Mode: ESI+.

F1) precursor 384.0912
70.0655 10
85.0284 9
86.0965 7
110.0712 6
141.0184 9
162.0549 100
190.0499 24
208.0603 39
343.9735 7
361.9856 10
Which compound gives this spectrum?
Fragments: 208.0603 C10H10NO4+, 190.0499 C10H8NO3+, 162.0549 C9H8NO2+, 70.0655 C4H8N+. Likely formula C16H17NO10 ([M+H]+, ion C16H18NO10+). Estimated probability 0.96. RT = 1.3 min

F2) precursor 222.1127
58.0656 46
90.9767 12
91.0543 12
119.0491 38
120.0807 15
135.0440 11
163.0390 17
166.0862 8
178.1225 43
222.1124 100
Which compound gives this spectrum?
Fragment formulas: 178.1225 C11H16NO+, 163.0390 C9H7O3+, 120.0807 C8H10N+, 119.0491 C8H7O+, 91.0543 C7H7+, 58.0656 C3H8N+. The ion is C12H16NO3+. Estimated probability 1.00. RT = 1.3 min.
Structure candidates for C12H16NO3 [M]+, most likely first: C[N+](C)(C)CC(=O)c1ccc(C(=O)O)cc1 (in silico), p=0.09 | C[N+](C)(C)C(C(=O)O)C(=O)c1ccccc1 (in silico), p=0.07 | other, p=0.84

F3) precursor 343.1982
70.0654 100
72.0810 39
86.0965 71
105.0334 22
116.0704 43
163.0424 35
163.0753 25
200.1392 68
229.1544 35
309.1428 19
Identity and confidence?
Peaks explained: 200.1392 C9H18N3O2+, 86.0965 C5H12N+, 70.0654 C4H8N+. Likely formula C15H26N4O5 ([M+H]+, ion C15H27N4O5+). Class: Carboxylic acids and derivatives. Estimated probability 0.98. RT = 1.4 min.
Structure candidates for C15H26N4O5 [M+H]+, most likely first: Asn-Ile-Pro, CCC(C)C(NC(=O)C(N)CC(N)=O)C(=O)N1CCCC1C(=O)O, p=0.12 | Asn-Leu-Pro, CC(C)CC(NC(=O)C(N)CC(N)=O)C(=O)N1CCCC1C(=O)O, p=0.06 | other, p=0.82

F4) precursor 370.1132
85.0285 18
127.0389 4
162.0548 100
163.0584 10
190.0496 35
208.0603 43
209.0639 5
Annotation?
Fragment formulas: 208.0603 C10H10NO4+, 190.0496 C10H8NO3+, 162.0548 C9H8NO2+, 85.0285 C4H5O2+. Likely formula C16H19NO9 ([M+H]+, ion C16H20NO9+). Estimated probability 0.99. RT = 1.4 min.
Structure candidates for C16H19NO9 [M+H]+, most likely first: 7-hydroxy-2-oxindole-3-acetic acid beta-glucoside, O=C(O)CC1C(=O)Nc2c(OC3OC(CO)C(O)C(O)C3O)cccc21, p=0.15 | other, p=0.85

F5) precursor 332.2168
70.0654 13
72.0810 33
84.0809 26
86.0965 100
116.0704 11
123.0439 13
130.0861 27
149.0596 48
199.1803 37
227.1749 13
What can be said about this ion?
Fragments: 199.1803 C11H23N2O+, 149.0596 C9H9O2+, 86.0965 C5H12N+. Likely formula C15H29N3O5 ([M+H]+, ion C15H30N3O5+). Estimated probability 0.92. RT = 1.4 min.
Structure candidates for C15H29N3O5 [M+H]+, most likely first: Leu-Leu-Ser, CC(C)CC(N)C(=O)NC(CC(C)C)C(=O)NC(CO)C(=O)O, p=0.15 | Ile-Leu-Ser, CCC(C)C(N)C(=O)NC(CC(C)C)C(=O)NC(CO)C(=O)O, p=0.07 | Leu-Ile-Ser, CCC(C)C(NC(=O)C(N)CC(C)C)C(=O)NC(CO)C(=O)O, p=0.06 | other, p=0.72

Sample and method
Source: Mus musculus
Instrument: Q Exactive
Study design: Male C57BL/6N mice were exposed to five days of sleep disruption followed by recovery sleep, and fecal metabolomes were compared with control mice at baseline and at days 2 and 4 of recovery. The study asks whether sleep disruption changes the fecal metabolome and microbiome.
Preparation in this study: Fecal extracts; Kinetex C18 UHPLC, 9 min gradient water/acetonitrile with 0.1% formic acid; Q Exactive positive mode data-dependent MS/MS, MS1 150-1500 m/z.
This injection: material: feces; method: C18 UHPLC, Q Exactive, positive mode; strain: C57BL/6N
Project: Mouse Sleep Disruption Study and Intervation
Keywords: Sleep Disruption
